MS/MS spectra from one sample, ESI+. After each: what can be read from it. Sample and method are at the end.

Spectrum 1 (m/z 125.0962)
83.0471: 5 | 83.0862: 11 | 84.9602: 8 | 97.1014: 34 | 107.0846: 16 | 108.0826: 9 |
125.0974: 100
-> Composition C8H13O+; not identified further. May be an in-source fragment. Estimated probability 1.00. Retention time: 3.5 min.
Assigned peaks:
  125.0974: C8H13O+ precursor
  107.0846: C8H11+ (H2O lost)
  97.1014: C7H13+ (CO lost)
  83.0862: C6H11+ (C2H2O lost)

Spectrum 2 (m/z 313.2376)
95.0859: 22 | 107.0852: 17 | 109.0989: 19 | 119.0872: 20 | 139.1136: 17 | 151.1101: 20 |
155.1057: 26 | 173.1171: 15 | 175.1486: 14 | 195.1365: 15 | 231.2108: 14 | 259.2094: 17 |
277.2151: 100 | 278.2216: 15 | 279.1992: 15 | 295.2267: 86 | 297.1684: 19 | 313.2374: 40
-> Composition C18H33O4+; not identified further. Estimated probability 0.97. Retention time: 4.5 min.
Assigned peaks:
  313.2374: C18H33O4+ precursor
  295.2267: C18H31O3+ (H2O lost)
  277.2151: C18H29O2+ (2 H2O lost)
  231.2108: C17H27+ (CH6O4 lost)
  173.1171: C9H17O3+
  155.1057: C9H15O2+
  107.0852: C8H11+
  95.0859: C7H11+

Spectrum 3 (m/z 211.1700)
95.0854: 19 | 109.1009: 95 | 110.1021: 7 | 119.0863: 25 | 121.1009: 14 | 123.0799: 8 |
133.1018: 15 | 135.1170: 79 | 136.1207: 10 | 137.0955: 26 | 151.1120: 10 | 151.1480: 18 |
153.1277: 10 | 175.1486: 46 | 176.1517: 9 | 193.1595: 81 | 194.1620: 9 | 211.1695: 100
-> Composition C13H23O2+; not identified further. Estimated probability 1.00. Retention time: 3.9 min.
Assigned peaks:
  211.1695: C13H23O2+ precursor
  193.1595: C13H21O+ (H2O lost)
  175.1486: C13H19+ (2 H2O lost)
  153.1277: C10H17O+ (C3H6O lost)
  151.1480: C11H19+ (C2H4O2 lost)
  151.1120: C10H15O+ (C3H8O lost)
  137.0955: C9H13O+ (C4H10O lost)
  135.1170: C10H15+ (C3H8O2 lost)
  133.1018: C10H13+ (C3H10O2 lost)
  123.0799: C8H11O+ (C5H12O lost)
  121.1009: C9H13+ (C4H10O2 lost)
  109.1009: C8H13+
  95.0854: C7H11+

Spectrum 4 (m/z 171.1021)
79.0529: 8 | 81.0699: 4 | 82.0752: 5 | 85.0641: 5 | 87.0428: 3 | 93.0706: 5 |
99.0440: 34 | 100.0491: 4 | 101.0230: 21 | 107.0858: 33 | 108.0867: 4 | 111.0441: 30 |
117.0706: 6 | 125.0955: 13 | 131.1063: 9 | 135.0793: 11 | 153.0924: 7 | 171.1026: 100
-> Composition C9H15O3+; not identified further. Estimated probability 1.00. Retention time: 4.4 min.
Assigned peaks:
  171.1026: C9H15O3+ precursor
  125.0955: C8H13O+ (CH2O2 lost)
  117.0706: C9H9+ (3 H2O lost)
  111.0441: C6H7O2+ (C3H8O lost)
  107.0858: C8H11+ (CH2O2 + H2O lost)
  101.0230: C4H5O3+ (C5H10 lost)
  99.0440: C5H7O2+ (C4H8O lost)
  93.0706: C7H9+ (C2H6O3 lost)
  85.0641: C5H9O+ (C4H6O2 lost)
  81.0699: C6H9+ (C3H6O3 lost)

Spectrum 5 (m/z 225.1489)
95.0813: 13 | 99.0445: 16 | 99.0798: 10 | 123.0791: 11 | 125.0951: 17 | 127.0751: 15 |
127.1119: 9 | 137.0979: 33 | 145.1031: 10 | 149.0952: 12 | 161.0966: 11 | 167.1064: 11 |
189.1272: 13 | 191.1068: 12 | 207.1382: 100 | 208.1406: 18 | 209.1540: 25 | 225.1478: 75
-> Ion C13H21O3+, likely [M+H]+ of C13H20O3; structure open. Estimated probability 0.92. Retention time: 3.5 min.
Assigned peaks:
  225.1478: C13H21O3+ precursor
  207.1382: C13H19O2+ (H2O lost)
  191.1068: C12H15O2+ (CH6O lost)
  189.1272: C13H17O+ (2 H2O lost)
  167.1064: C10H15O2+ (C3H6O lost)
  161.0966: C11H13O+ (C2H8O2 lost)
  149.0952: C10H13O+ (C3H8O2 lost)
  127.1119: C8H15O+ (C5H6O2 lost)
  127.0751: C7H11O2+ (C6H10O lost)
  125.0951: C8H13O+
  99.0798: C6H11O+
  99.0445: C5H7O2+

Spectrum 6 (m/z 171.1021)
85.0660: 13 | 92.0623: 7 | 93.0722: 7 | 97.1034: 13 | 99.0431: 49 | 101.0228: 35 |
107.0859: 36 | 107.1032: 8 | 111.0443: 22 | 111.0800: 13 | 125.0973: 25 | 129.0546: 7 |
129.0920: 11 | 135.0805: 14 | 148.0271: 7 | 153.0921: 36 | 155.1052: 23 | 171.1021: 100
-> Composition C9H15O3+; not identified further. Estimated probability 1.00. Retention time: 4.2 min.
Assigned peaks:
  171.1021: C9H15O3+ precursor
  153.0921: C9H13O2+ (H2O lost)
  135.0805: C9H11O+ (2 H2O lost)
  129.0920: C7H13O2+ (C2H2O lost)
  129.0546: C6H9O3+ (C3H6 lost)
  111.0800: C7H11O+ (C2H4O2 lost)
  111.0443: C6H7O2+ (C3H8O lost)
  107.0859: C8H11+ (CH2O2 + H2O lost)
  101.0228: C4H5O3+ (C5H10 lost)
  99.0431: C5H7O2+ (C4H8O lost)
  92.0623: C7H8+•

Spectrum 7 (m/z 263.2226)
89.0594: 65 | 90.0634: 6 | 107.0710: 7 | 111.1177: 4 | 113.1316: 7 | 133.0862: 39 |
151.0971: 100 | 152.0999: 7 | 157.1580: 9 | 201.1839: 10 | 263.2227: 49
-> Ion C14H31O4+, likely [M+H]+ of C14H30O4; structure open. Likely class: Organooxygen compounds. Estimated probability 0.97. Retention time: 5.4 min.
Candidates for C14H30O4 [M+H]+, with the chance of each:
  2-[2-(2-octoxyethoxy)ethoxy]ethanol, CCCCCCCCOCCOCCOCCO (50%)
  2-[2-[2-(2-ethylhexoxy)ethoxy]ethoxy]ethanol, CCCCC(CC)COCCOCCOCCO (4%)
  not listed (46%)
Assigned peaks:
  263.2227: C14H31O4+ precursor
  201.1839: C12H25O2+ (C2H6O2 lost)
  157.1580: C10H21O+
  151.0971: C6H15O4+
  113.1316: C8H17+
  111.1177: C8H15+
  107.0710: C4H11O3+

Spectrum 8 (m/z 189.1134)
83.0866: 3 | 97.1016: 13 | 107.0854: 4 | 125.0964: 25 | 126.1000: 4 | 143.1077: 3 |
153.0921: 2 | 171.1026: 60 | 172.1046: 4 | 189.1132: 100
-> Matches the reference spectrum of Azelaic acid. Formula C9H16O4, ion [M+H]+, structure OC(=O)CCCCCCCC(=O)O. Shorthand FA 9:1;O2. Retention time: 3.5 min.
Assigned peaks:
  189.1132: C9H17O4+ precursor
  171.1026: C9H15O3+ (H2O lost)
  143.1077: C8H15O2+ (CH2O2 lost)
  125.0964: C8H13O+ (CH2O2 + H2O lost)
  107.0854: C8H11+ (CH6O4 lost)
  97.1016: C7H13+ (C2H4O4 lost)

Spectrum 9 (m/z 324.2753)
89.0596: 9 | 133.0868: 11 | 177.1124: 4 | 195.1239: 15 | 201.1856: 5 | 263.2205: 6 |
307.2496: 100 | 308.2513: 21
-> Ion C16H38NO5+, likely [M+NH4]+ of C16H34O5; structure open. Estimated probability 0.99. Retention time: 5.5 min.
Candidates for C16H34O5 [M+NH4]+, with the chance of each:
  CCCCCCCCOCCOCCOCCOCCO (47%)
  2-[2-[2-[2-(6-methylheptoxy)ethoxy]ethoxy]ethoxy]ethanol, CC(C)CCCCCOCCOCCOCCOCCO (11%)
  2-[2-[2-[2-(5-methylheptoxy)ethoxy]ethoxy]ethoxy]ethanol, CCC(C)CCCCOCCOCCOCCOCCO (9%)
  2-[2-[2-[2-(3-methylheptoxy)ethoxy]ethoxy]ethoxy]ethanol, CCCCC(C)CCOCCOCCOCCOCCO (6%)
  not listed (27%)
Assigned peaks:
  307.2496: C16H35O5+ (NH3 lost)
  263.2205: C14H31O4+ (C2H7NO lost)
  195.1239: C8H19O5+
  177.1124: C8H17O4+
  133.0868: C6H13O3+
  89.0596: C4H9O2+

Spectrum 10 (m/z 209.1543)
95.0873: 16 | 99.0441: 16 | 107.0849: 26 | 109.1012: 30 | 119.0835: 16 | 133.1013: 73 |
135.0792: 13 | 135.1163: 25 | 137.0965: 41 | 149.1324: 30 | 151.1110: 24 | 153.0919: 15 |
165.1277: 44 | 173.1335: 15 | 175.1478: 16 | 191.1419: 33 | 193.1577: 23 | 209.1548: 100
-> Composition C13H21O2+; not identified further. Estimated probability 1.00. Retention time: 3.8 min.
Assigned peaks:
  209.1548: C13H21O2+ precursor
  191.1419: C13H19O+ (H2O lost)
  173.1335: C13H17+ (2 H2O lost)
  165.1277: C11H17O+ (C2H4O lost)
  153.0919: C9H13O2+ (C4H8 lost)
  151.1110: C10H15O+ (C3H6O lost)
  149.1324: C11H17+ (C2H4O2 lost)
  137.0965: C9H13O+ (C4H8O lost)
  135.1163: C10H15+ (C3H6O2 lost)
  133.1013: C10H13+ (C3H8O2 lost)
  109.1012: C8H13+
  107.0849: C8H11+
  99.0441: C5H7O2+

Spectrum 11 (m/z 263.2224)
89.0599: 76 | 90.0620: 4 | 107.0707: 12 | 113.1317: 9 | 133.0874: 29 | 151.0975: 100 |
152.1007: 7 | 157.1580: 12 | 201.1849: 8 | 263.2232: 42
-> Ion C14H31O4+, likely [M+H]+ of C14H30O4; structure open. Estimated probability 0.97. Retention time: 5.4 min.
Candidates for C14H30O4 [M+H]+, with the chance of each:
  2-[2-(2-octoxyethoxy)ethoxy]ethanol, CCCCCCCCOCCOCCOCCO (50%)
  2-[2-[2-(2-ethylhexoxy)ethoxy]ethoxy]ethanol, CCCCC(CC)COCCOCCOCCO (4%)
  not listed (46%)
Assigned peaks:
  263.2232: C14H31O4+ precursor
  201.1849: C12H25O2+ (C2H6O2 lost)
  157.1580: C10H21O+
  151.0975: C6H15O4+
  113.1317: C8H17+
  107.0707: C4H11O3+

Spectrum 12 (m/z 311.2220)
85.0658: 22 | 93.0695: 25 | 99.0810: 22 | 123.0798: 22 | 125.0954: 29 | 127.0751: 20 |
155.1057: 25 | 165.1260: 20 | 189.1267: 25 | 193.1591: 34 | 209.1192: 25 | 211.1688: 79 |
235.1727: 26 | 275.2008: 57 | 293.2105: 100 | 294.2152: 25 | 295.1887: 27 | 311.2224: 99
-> Composition C18H31O4+; not identified further. Estimated probability 0.99. Retention time: 4.0 min.
Assigned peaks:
  311.2224: C18H31O4+ precursor
  295.1887: C17H27O4+ (CH4 lost)
  293.2105: C18H29O3+ (H2O lost)
  275.2008: C18H27O2+ (2 H2O lost)
  211.1688: C13H23O2+
  193.1591: C13H21O+
  155.1057: C9H15O2+
  127.0751: C7H11O2+
  125.0954: C8H13O+
  123.0798: C8H11O+
  99.0810: C6H11O+
  93.0695: C7H9+
  85.0658: C5H9O+

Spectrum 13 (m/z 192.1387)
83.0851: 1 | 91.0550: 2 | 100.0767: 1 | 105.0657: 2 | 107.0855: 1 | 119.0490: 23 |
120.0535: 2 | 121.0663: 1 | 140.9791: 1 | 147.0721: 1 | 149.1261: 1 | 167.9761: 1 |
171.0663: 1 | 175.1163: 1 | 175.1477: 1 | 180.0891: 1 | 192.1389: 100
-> Composition C12H18NO+; not identified further. Estimated probability 1.00. Retention time: 4.6 min.
Assigned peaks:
  192.1389: C12H18NO+ precursor
  119.0490: C8H7O+ (C4H11N lost)
  107.0855: C8H11+ (C4H7NO lost)
  100.0767: C5H10NO+ (C7H8 lost)
  91.0550: C7H7+
  83.0851: C6H11+

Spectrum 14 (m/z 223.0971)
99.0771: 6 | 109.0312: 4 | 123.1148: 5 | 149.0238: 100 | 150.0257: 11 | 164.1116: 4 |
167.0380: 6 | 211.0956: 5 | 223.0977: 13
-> Ion C12H15O4+, likely [M+H]+ of C12H14O4; structure open. Estimated probability 0.94. Retention time: 4.6 min.
Candidates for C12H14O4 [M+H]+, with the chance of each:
  Diethyl phthalate, CCOC(=O)c1ccccc1C(=O)OCC (7%)
  Monobutyl phthalate, CCCCOC(=O)c1ccccc1C(=O)O (5%)
  not listed (88%)
Assigned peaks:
  223.0977: C12H15O4+ precursor
  149.0238: C8H5O3+ (C4H10O lost)

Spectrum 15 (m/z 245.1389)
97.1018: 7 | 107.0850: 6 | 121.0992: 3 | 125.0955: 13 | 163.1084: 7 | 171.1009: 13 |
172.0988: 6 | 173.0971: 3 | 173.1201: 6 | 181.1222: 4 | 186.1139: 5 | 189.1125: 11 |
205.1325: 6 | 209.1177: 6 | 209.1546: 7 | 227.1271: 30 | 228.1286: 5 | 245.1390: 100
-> Composition C12H21O5+; not identified further. Estimated probability 0.96. Retention time: 3.4 min.
Assigned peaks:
  245.1390: C12H21O5+ precursor
  227.1271: C12H19O4+ (H2O lost)
  209.1177: C12H17O3+ (2 H2O lost)
  189.1125: C9H17O4+ (C3H4O lost)
  181.1222: C11H17O2+ (CH2O2 + H2O lost)
  173.0971: C12H13O+ (H8O4 lost)
  171.1009: C9H15O3+ (C3H6O2 lost)
  125.0955: C8H13O+
  107.0850: C8H11+
  97.1018: C7H13+

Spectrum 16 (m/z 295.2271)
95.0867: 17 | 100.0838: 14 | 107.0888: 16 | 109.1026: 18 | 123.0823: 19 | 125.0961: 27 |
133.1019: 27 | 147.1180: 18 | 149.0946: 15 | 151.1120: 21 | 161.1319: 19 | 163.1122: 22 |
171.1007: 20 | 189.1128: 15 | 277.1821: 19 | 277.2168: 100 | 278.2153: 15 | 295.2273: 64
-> Composition C18H31O3+; not identified further. Estimated probability 1.00. Retention time: 4.5 min.
Assigned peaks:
  295.2273: C18H31O3+ precursor
  277.2168: C18H29O2+ (H2O lost)
  171.1007: C9H15O3+
  163.1122: C11H15O+
  161.1319: C12H17+
  151.1120: C10H15O+
  133.1019: C10H13+
  125.0961: C8H13O+

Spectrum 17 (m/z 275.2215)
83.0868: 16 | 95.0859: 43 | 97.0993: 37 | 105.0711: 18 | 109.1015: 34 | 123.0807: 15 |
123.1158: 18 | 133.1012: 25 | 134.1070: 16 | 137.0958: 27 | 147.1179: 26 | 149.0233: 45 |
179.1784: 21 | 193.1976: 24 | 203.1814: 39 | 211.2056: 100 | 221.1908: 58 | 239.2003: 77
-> Ion C15H31O4+, likely [M+H]+ of C15H30O4; structure open. Estimated probability 0.99. Retention time: 5.2 min.
Assigned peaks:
  239.2003: C15H27O2+ (2 H2O lost)
  221.1908: C15H25O+ (3 H2O lost)
  211.2056: C14H27O+ (CH2O2 + H2O lost)
  179.1784: C13H23+ (C2H8O4 lost)
  147.1179: C11H15+
  137.0958: C9H13O+
  133.1012: C10H13+
  123.1158: C9H15+
  123.0807: C8H11O+
  109.1015: C8H13+
  95.0859: C7H11+

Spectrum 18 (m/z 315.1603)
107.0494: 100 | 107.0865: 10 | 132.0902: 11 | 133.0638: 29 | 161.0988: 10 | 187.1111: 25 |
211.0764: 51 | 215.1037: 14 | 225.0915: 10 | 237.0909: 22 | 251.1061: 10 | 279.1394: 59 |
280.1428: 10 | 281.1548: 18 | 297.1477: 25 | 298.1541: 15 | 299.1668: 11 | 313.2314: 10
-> Composition C19H23O4+; not identified further. Estimated probability 0.95. Retention time: 3.8 min.
Assigned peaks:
  297.1477: C19H21O3+ (H2O lost)
  279.1394: C19H19O2+ (2 H2O lost)
  251.1061: C17H15O2+ (C2H8O2 lost)
  237.0909: C16H13O2+ (C3H10O2 lost)
  225.0915: C15H13O2+ (C4H10O2 lost)
  211.0764: C14H11O2+
  187.1111: C13H15O+
  133.0638: C9H9O+
  107.0865: C8H11+
  107.0494: C7H7O+

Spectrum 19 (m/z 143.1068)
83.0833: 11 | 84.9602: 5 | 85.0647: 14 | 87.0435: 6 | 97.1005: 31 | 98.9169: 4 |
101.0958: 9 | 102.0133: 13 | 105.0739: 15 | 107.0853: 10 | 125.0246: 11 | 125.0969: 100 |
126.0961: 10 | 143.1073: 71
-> Ion C8H15O2+, likely [M+H]+ of C8H14O2; structure open. Estimated probability 0.91. Retention time: 3.6 min.
Candidates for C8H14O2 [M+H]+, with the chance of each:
  CCCC1CCCC(=O)O1 (12%)
  2-hydroxy-2,5,5-trimethylcyclopentan-1-one, CC1(C)CCC(C)(O)C1=O (4%)
  gamma-Octanolactone, CCCCC1CCC(=O)O1 (3%)
  3,6-Octanedione, CCC(=O)CCC(=O)CC (3%)
  not listed (78%)
Assigned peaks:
  143.1073: C8H15O2+ precursor
  125.0969: C8H13O+ (H2O lost)
  107.0853: C8H11+ (2 H2O lost)
  101.0958: C6H13O+ (C2H2O lost)
  97.1005: C7H13+ (CH2O2 lost)
  87.0435: C4H7O2+ (C4H8 lost)
  85.0647: C5H9O+ (C3H6O lost)

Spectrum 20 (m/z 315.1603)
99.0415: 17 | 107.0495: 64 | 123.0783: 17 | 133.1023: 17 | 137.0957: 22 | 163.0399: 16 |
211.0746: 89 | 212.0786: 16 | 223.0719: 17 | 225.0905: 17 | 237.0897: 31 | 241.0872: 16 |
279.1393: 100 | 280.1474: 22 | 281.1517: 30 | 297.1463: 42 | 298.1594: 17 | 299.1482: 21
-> Composition C19H23O4+; not identified further. Estimated probability 0.99. Retention time: 3.6 min.
Candidates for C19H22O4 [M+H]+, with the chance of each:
  Oc1ccc2cc1-c1cc(ccc1O)CCC(O)CC(O)CC2 (30%)
  Oc1ccc2cc1Oc1ccc(cc1)CCC(O)CC(O)CC2 (8%)
  Oc1ccc2cc1Oc1ccc(cc1)C(O)CCCC(O)CC2 (4%)
  not listed (58%)
Assigned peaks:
  280.1474: C19H20O2+•
  279.1393: C19H19O2+ (2 H2O lost)
  241.0872: C15H13O3+ (C4H10O lost)
  237.0897: C16H13O2+ (C3H10O2 lost)
  225.0905: C15H13O2+ (C4H10O2 lost)
  211.0746: C14H11O2+
  163.0399: C9H7O3+
  137.0957: C9H13O+
  107.0495: C7H7O+

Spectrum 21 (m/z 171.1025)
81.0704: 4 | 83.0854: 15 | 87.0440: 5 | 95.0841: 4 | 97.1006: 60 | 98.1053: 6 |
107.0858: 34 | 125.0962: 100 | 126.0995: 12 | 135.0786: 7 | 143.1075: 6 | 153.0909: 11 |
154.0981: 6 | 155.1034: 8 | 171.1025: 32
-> Composition C9H15O3+; not identified further. Estimated probability 0.98. Retention time: 3.5 min.
Assigned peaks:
  171.1025: C9H15O3+ precursor
  153.0909: C9H13O2+ (H2O lost)
  143.1075: C8H15O2+ (CO lost)
  125.0962: C8H13O+ (CH2O2 lost)
  107.0858: C8H11+ (CH2O2 + H2O lost)
  97.1006: C7H13+ (C2H2O3 lost)
  87.0440: C4H7O2+ (C5H8O lost)
  83.0854: C6H11+ (C3H4O3 lost)
  81.0704: C6H9+ (C3H6O3 lost)

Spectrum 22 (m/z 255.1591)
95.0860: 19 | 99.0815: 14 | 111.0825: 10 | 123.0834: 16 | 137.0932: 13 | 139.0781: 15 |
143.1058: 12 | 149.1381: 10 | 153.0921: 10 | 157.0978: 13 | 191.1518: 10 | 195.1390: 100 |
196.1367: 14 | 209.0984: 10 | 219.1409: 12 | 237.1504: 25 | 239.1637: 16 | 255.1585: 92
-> Composition C14H23O4+; not identified further. Estimated probability 0.97. Retention time: 4.8 min.
Assigned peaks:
  255.1585: C14H23O4+ precursor
  195.1390: C12H19O2+ (C2H4O2 lost)
  153.0921: C9H13O2+
  143.1058: C8H15O2+
  99.0815: C6H11O+
  95.0860: C7H11+

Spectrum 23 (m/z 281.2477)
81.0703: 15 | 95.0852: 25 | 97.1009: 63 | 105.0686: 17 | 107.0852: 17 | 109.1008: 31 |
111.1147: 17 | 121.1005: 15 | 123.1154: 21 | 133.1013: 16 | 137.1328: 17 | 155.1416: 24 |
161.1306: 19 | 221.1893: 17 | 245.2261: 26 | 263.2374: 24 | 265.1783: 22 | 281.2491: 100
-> Composition C18H33O2+; not identified further. Estimated probability 0.99. Retention time: 5.8 min.
Assigned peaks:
  281.2491: C18H33O2+ precursor
  263.2374: C18H31O+ (H2O lost)
  245.2261: C18H29+ (2 H2O lost)
  221.1893: C15H25O+ (C3H8O lost)
  137.1328: C10H17+
  133.1013: C10H13+
  121.1005: C9H13+
  109.1008: C8H13+
  107.0852: C8H11+
  97.1009: C7H13+
  95.0852: C7H11+
  81.0703: C6H9+

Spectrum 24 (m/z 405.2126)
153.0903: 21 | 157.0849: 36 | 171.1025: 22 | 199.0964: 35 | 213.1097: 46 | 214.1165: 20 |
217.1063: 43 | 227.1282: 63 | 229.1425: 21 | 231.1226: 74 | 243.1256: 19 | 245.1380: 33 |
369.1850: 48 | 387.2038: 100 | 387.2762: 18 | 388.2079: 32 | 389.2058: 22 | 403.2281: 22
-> Best formula C19H32O9 as [M+H]+; not identified further. Retention time: 4.2 min.
Assigned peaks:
  387.2038: C19H31O8+ (H2O lost)
  245.1380: C12H21O5+
  231.1226: C11H19O5+
  229.1425: C12H21O4+
  227.1282: C12H19O4+
  217.1063: C10H17O5+
  199.0964: C10H15O4+
  171.1025: C9H15O3+
  157.0849: C8H13O3+
  153.0903: C9H13O2+

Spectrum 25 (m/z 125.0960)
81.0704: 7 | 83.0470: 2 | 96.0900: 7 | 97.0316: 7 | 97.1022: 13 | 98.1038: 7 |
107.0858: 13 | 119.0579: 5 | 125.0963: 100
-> Composition C8H13O+; not identified further. Estimated probability 0.96. Retention time: 3.4 min.
Candidates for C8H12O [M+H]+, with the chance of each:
  2,3-Dimethyl-2-cyclohexen-1-one, CC1=C(C)C(=O)CCC1 (12%)
  3-methylidenehept-6-en-2-one, C=CCCC(=C)C(C)=O (8%)
  2E,7-Octadienal, C=CCCCC=CC=O (4%)
  not listed (76%)
Assigned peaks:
  125.0963: C8H13O+ precursor
  107.0858: C8H11+ (H2O lost)
  97.1022: C7H13+ (CO lost)
  81.0704: C6H9+ (C2H4O lost)

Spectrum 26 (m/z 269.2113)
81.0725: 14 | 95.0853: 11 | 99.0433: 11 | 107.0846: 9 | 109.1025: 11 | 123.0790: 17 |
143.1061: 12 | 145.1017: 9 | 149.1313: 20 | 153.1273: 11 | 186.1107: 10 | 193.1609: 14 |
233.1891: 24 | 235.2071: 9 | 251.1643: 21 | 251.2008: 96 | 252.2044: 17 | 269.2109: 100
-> Composition C16H29O3+; not identified further. Estimated probability 0.96. Retention time: 4.9 min.
Assigned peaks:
  269.2109: C16H29O3+ precursor
  251.2008: C16H27O2+ (H2O lost)
  233.1891: C16H25O+ (2 H2O lost)
  153.1273: C10H17O+
  145.1017: C11H13+
  143.1061: C8H15O2+
  107.0846: C8H11+
  99.0433: C5H7O2+
  95.0853: C7H11+

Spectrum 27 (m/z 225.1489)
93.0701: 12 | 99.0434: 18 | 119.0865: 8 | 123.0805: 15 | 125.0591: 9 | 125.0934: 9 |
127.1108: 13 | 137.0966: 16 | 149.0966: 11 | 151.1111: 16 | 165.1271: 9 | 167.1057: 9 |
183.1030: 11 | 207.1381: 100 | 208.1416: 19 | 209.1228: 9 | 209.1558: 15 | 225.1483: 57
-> Composition C13H21O3+; not identified further. Estimated probability 1.00. Retention time: 3.5 min.
Assigned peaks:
  225.1483: C13H21O3+ precursor
  207.1381: C13H19O2+ (H2O lost)
  167.1057: C10H15O2+ (C3H6O lost)
  165.1271: C11H17O+ (C2H4O2 lost)
  151.1111: C10H15O+ (C3H6O2 lost)
  149.0966: C10H13O+ (C3H8O2 lost)
  137.0966: C9H13O+ (C4H8O2 lost)
  127.1108: C8H15O+ (C5H6O2 lost)
  125.0591: C7H9O2+
  123.0805: C8H11O+
  119.0865: C9H11+
  99.0434: C5H7O2+
  93.0701: C7H9+

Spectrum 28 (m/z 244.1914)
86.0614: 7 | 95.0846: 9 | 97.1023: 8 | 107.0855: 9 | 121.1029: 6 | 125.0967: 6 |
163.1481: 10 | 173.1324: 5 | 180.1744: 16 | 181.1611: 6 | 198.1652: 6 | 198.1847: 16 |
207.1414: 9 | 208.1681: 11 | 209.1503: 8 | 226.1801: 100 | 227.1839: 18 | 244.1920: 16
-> Ion C13H26NO3+, likely [M+H]+ of C13H25NO3; structure open. Estimated probability 0.97. Retention time: 4.4 min.
Candidates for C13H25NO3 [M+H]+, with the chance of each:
  13-amino-13-oxotridecanoic acid, NC(=O)CCCCCCCCCCCC(=O)O (in silico) (16%)
  N-Undecanoylglycine, CCCCCCCCCCC(=O)NCC(=O)O (7%)
  not listed (77%)
Assigned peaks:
  244.1920: C13H26NO3+ precursor
  226.1801: C13H24NO2+ (H2O lost)
  198.1847: C12H24NO+ (CH2O2 lost)
  180.1744: C12H22N+ (CH2O2 + H2O lost)
  173.1324: C13H17+ (H9NO3 lost)
  163.1481: C12H19+ (CH7NO3 lost)
  125.0967: C8H13O+
  107.0855: C8H11+
  95.0846: C7H11+

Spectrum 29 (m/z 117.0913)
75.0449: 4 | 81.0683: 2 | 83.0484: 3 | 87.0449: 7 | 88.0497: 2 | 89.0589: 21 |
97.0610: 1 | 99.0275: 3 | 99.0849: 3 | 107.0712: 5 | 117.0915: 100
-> Ion C6H13O2+, likely [M+H]+ of C6H12O2; structure open. Estimated probability 0.97. Retention time: 3.7 min.
Candidates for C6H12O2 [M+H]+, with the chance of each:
  hexanoate, CCCCCC(=O)O (37%)
  4-Methylvaleric acid, CC(C)CCC(=O)O (7%)
  2-Methylvaleric Acid, CCCC(C)C(=O)O (4%)
  2,2-dimethylbutyric acid, CCC(C)(C)C(=O)O (3%)
  2-ethylbutyric acid, CCC(CC)C(=O)O (3%)
  not listed (46%)
Assigned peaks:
  117.0915: C6H13O2+ precursor
  89.0589: C4H9O2+ (C2H4 lost)
  87.0449: C4H7O2+ (C2H6 lost)
  83.0484: C5H7O+ (CH6O lost)
  75.0449: C3H7O2+ (C3H6 lost)

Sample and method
Listed for the study as a whole: Homo sapiens, environmental samples
Mass spectrometer: maXis
Study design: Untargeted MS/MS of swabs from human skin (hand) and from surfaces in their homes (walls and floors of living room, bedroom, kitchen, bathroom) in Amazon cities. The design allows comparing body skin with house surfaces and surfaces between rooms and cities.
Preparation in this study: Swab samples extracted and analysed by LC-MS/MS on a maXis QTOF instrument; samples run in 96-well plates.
Sample metadata: material: house floor surface
Data set: Amazon skin and environmental samples
Repository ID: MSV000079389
